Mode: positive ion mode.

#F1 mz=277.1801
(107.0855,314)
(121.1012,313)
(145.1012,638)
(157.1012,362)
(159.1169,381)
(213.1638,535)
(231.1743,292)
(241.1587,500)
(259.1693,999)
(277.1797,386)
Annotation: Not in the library, but it fragments like Haageanolide (C=C1C(=O)OC2C=C(C)CCC=C(C)C(O)CC12) offset by +28.0313 = +C2H4. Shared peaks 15, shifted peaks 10. Likely C17H24O3, observed as [M+H]+. Treat the relationship as a lead only. Retention time: 491 s.
Annotated peaks: m/z 107.0855 C8H11+ | m/z 121.1012 C9H13+ | m/z 145.1012 C11H13+ | m/z 157.1012 C12H13+ | m/z 159.1169 C12H15+ | m/z 213.1638 C16H21+ loss of CH2O2 + H2O | m/z 231.1743 C16H23O+ loss of CH2O2 | m/z 241.1587 C17H21O+ loss of 2 H2O | m/z 259.1693 C17H23O2+ loss of H2O | m/z 277.1797 precursor

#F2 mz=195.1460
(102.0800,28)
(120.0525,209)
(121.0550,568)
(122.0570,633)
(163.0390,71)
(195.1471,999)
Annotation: No confident match or formula. Retention time: 471 s.

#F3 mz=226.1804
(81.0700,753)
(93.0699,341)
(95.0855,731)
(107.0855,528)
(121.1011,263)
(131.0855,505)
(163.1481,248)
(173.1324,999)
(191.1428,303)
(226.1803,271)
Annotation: Composition C13H24NO2+; not identified further. (p = 1.00). Retention time: 465 s.
Annotated peaks: m/z 81.0700 C6H9+ | m/z 93.0699 C7H9+ | m/z 95.0855 C7H11+ | m/z 107.0855 C8H11+ | m/z 121.1011 C9H13+ | m/z 131.0855 C10H11+ loss of C3H13NO2 | m/z 163.1481 C12H19+ loss of CH5NO2 | m/z 173.1324 C13H17+ loss of 2 H2O + NH3 | m/z 191.1428 C13H19O+ loss of H2O + NH3 | m/z 226.1803 precursor

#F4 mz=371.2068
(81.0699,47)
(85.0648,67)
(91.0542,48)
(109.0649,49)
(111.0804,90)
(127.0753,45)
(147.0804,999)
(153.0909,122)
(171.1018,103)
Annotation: Composition C19H31O7+; not identified further. (p = 0.99). Retention time: 466 s.
Annotated peaks: m/z 81.0699 C6H9+ | m/z 85.0648 C5H9O+ | m/z 91.0542 C7H7+ | m/z 109.0649 C7H9O+ | m/z 111.0804 C7H11O+ | m/z 127.0753 C7H11O2+ | m/z 147.0804 C10H11O+ | m/z 153.0909 C9H13O2+ | m/z 171.1018 C9H15O3+

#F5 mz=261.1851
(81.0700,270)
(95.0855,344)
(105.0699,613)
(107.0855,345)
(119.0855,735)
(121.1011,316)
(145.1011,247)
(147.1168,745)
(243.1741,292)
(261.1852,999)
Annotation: Composition C17H25O2+; not identified further. (p = 1.00). Retention time: 465 s.
Annotated peaks: m/z 81.0700 C6H9+ | m/z 95.0855 C7H11+ | m/z 105.0699 C8H9+ | m/z 107.0855 C8H11+ | m/z 119.0855 C9H11+ | m/z 121.1011 C9H13+ | m/z 145.1011 C11H13+ | m/z 147.1168 C11H15+ | m/z 243.1741 C17H23O+ loss of H2O | m/z 261.1852 precursor

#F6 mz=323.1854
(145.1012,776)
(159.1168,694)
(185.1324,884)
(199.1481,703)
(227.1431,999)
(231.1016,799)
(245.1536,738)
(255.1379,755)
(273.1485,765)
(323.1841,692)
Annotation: C18H27O5+; most likely C18H26O5 as [M+H]+. No structure assigned. (p = 0.88). Retention time: 480 s.
Annotated peaks: m/z 145.1012 C11H13+ | m/z 159.1168 C12H15+ | m/z 185.1324 C14H17+ | m/z 199.1481 C15H19+ | m/z 227.1431 C16H19O+ loss of C2H8O4 | m/z 245.1536 C16H21O2+ loss of C2H6O3 | m/z 255.1379 C17H19O2+ loss of CH8O3 | m/z 273.1485 C17H21O3+ loss of CH6O2 | m/z 323.1841 precursor

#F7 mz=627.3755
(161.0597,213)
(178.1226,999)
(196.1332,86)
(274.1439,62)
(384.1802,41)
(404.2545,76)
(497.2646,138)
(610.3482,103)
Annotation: Composition C34H51N4O7+; not identified further. (p = 0.97). Retention time: 458 s.
Annotated peaks: m/z 161.0597 C10H9O2+ | m/z 178.1226 C11H16NO+ | m/z 196.1332 C11H18NO2+ | m/z 274.1439 C16H20NO3+ | m/z 384.1802 C22H26NO5+ | m/z 404.2545 C22H34N3O4+ | m/z 497.2646 C28H37N2O6+ | m/z 610.3482 C34H48N3O7+ loss of NH3
Candidates for C34H50N4O7 [M+H]+, with the chance of each: COc1ccc(CC(OC(=O)C(Cc2ccc(OC)cc2)N(C)C)C(=O)N(C)C(C(=O)N(C)C(C(N)=O)C(C)C)C(C)C)cc1: 0.30 | something else: 0.70

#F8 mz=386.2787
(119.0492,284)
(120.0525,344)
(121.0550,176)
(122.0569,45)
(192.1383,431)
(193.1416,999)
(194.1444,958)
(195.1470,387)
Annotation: No confident match or formula. Retention time: 470 s.

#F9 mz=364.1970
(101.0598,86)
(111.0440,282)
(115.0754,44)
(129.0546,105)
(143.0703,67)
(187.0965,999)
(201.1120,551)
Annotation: C16H30NO8+; most likely C16H26O8 as [M+NH4]+. No structure assigned. Likely class: Carboxylic acids and derivatives. (p = 0.99). Retention time: 454 s.
Annotated peaks: m/z 101.0598 C5H9O2+ | m/z 111.0440 C6H7O2+ | m/z 115.0754 C6H11O2+ | m/z 129.0546 C6H9O3+ | m/z 143.0703 C7H11O3+ | m/z 187.0965 C9H15O4+ | m/z 201.1120 C10H17O4+

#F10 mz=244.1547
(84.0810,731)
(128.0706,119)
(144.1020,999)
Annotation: Putatively Icaridin acid (C12H21NO4, [M+H]+): CCC(C)OC(=O)N1CCCCC1CC(=O)O. Retention time: 450 s.
Annotated peaks: m/z 84.0810 C5H10N+ tetrahydropyridinium (piperidine type) | m/z 128.0706 C6H10NO2+ | m/z 144.1020 C7H14NO2+

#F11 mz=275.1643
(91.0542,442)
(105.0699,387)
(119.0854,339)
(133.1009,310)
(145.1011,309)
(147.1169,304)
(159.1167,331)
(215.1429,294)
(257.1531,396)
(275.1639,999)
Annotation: Composition C17H23O3+; not identified further. (p = 1.00). Retention time: 466 s.
Annotated peaks: m/z 91.0542 C7H7+ | m/z 105.0699 C8H9+ | m/z 119.0854 C9H11+ | m/z 133.1009 C10H13+ | m/z 145.1011 C11H13+ | m/z 147.1169 C11H15+ | m/z 159.1167 C12H15+ | m/z 215.1429 C15H19O+ loss of C2H4O2 | m/z 257.1531 C17H21O2+ loss of H2O | m/z 275.1639 precursor

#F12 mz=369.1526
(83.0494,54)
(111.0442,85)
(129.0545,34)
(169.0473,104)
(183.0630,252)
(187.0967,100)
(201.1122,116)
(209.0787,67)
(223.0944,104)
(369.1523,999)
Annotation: C16H26NaO8+; most likely C16H26O8 as [M+Na]+. No structure assigned. Likely class: Carboxylic acids and derivatives. (p = 0.97). Retention time: 453 s.
Annotated peaks: m/z 83.0494 C5H7O+ | m/z 111.0442 C6H7O2+ | m/z 129.0545 C6H9O3+ | m/z 169.0473 C6H10NaO4+ | m/z 183.0630 C7H12NaO4+ | m/z 187.0967 C9H15O4+ | m/z 201.1122 C10H17O4+ | m/z 209.0787 C9H14NaO4+ | m/z 223.0944 C10H16NaO4+ | m/z 369.1523 precursor

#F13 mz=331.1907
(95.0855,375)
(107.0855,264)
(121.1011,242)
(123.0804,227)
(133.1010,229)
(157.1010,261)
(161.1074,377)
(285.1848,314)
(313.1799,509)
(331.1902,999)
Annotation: Composition C20H27O4+; not identified further. (p = 1.00). Retention time: 462 s.
Annotated peaks: m/z 95.0855 C7H11+ | m/z 107.0855 C8H11+ | m/z 121.1011 C9H13+ | m/z 123.0804 C8H11O+ | m/z 133.1010 C10H13+ | m/z 157.1010 C12H13+ | m/z 285.1848 C19H25O2+ loss of CH2O2 | m/z 313.1799 C20H25O3+ loss of H2O | m/z 331.1902 precursor

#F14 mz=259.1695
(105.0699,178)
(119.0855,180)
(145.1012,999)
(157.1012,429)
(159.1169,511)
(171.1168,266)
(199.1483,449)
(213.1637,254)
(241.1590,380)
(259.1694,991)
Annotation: Composition C17H23O2+; not identified further. (p = 1.00). Retention time: 491 s.
Annotated peaks: m/z 105.0699 C8H9+ | m/z 119.0855 C9H11+ | m/z 145.1012 C11H13+ | m/z 157.1012 C12H13+ | m/z 159.1169 C12H15+ | m/z 171.1168 C13H15+ loss of C4H8O2 | m/z 199.1483 C15H19+ loss of C2H4O2 | m/z 213.1637 C16H21+ loss of CH2O2 | m/z 241.1590 C17H21O+ loss of H2O | m/z 259.1694 precursor

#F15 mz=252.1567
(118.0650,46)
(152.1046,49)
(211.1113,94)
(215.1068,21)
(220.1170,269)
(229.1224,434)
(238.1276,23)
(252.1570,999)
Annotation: No confident match or formula. Retention time: 471 s.

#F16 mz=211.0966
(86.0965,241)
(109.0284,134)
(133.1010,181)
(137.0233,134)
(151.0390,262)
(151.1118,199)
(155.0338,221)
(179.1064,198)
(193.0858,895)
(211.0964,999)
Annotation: Best formula C11H14O4 as [M+H]+; not identified further. Retention time: 465 s.
Annotated peaks: m/z 109.0284 C6H5O2+ | m/z 133.1010 C10H13+ loss of CH2O4 | m/z 137.0233 C7H5O3+ loss of C4H10O | m/z 151.0390 C8H7O3+ loss of C3H8O | m/z 155.0338 C7H7O4+ loss of C4H8 | m/z 193.0858 C11H13O3+ loss of H2O | m/z 211.0964 precursor

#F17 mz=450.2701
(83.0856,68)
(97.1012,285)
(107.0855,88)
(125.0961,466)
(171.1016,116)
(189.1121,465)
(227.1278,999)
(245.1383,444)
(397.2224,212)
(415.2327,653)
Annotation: Ion formula probably C21H40NO9+. Retention time: 481 s.
Annotated peaks: m/z 83.0856 C6H11+ | m/z 97.1012 C7H13+ | m/z 107.0855 C8H11+ | m/z 125.0961 C8H13O+ | m/z 171.1016 C9H15O3+ | m/z 189.1121 C9H17O4+ | m/z 227.1278 C12H19O4+ | m/z 245.1383 C12H21O5+ | m/z 397.2224 C21H33O7+ loss of 2 H2O + NH3 | m/z 415.2327 C21H35O8+ loss of H2O + NH3

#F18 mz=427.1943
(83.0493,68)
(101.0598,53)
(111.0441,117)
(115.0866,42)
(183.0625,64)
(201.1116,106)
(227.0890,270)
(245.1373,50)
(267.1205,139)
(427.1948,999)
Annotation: C19H32NaO9+; most likely C19H32O9 as [M+Na]+. No structure assigned. Another ion of the same compound would help confirm this. (p = 0.92). Retention time: 490 s.
Annotated peaks: m/z 83.0493 C5H7O+ | m/z 101.0598 C5H9O2+ | m/z 111.0441 C6H7O2+ | m/z 183.0625 C7H12NaO4+ | m/z 201.1116 C10H17O4+ | m/z 227.0890 C9H16NaO5+ | m/z 267.1205 C12H20NaO5+ | m/z 427.1948 precursor

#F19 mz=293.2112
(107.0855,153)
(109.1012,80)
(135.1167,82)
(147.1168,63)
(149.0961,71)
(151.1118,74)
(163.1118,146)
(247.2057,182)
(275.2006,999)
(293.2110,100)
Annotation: Composition C18H29O3+; not identified further. (p = 0.99). Retention time: 487 s.
Annotated peaks: m/z 107.0855 C8H11+ | m/z 109.1012 C8H13+ | m/z 135.1167 C10H15+ | m/z 147.1168 C11H15+ | m/z 149.0961 C10H13O+ | m/z 151.1118 C10H15O+ | m/z 163.1118 C11H15O+ | m/z 247.2057 C17H27O+ loss of CH2O2 | m/z 275.2006 C18H27O2+ loss of H2O | m/z 293.2110 precursor

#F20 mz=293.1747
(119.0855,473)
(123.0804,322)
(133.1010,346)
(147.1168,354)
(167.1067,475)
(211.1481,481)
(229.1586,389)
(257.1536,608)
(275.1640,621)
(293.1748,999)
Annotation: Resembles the [M+H]+ spectrum of Damsin (C=C1C(=O)OC2C1CCC(C)C1CCC(=O)C12C, m/z 249.1485); the precursor differs by +C2H4O. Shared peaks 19, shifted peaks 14. Ion C17H25O4+, neutral C17H24O4. Treat the relationship as a lead only. Retention time: 463 s.
Annotated peaks: m/z 119.0855 C9H11+ | m/z 123.0804 C8H11O+ | m/z 133.1010 C10H13+ | m/z 147.1168 C11H15+ | m/z 167.1067 C10H15O2+ | m/z 229.1586 C16H21O+ loss of CH2O2 + H2O | m/z 257.1536 C17H21O2+ loss of 2 H2O | m/z 275.1640 C17H23O3+ loss of H2O | m/z 293.1748 precursor

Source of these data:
Source given for the study: environmental samples
Acquired on: Q Exactive
Preparation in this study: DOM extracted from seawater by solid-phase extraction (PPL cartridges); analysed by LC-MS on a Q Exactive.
Setting: coral reef
Material: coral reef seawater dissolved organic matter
Method: Q Exactive LC-MS
Extract: solid-phase extraction (PPL)
Title: DOM - Curacao Coral Reef
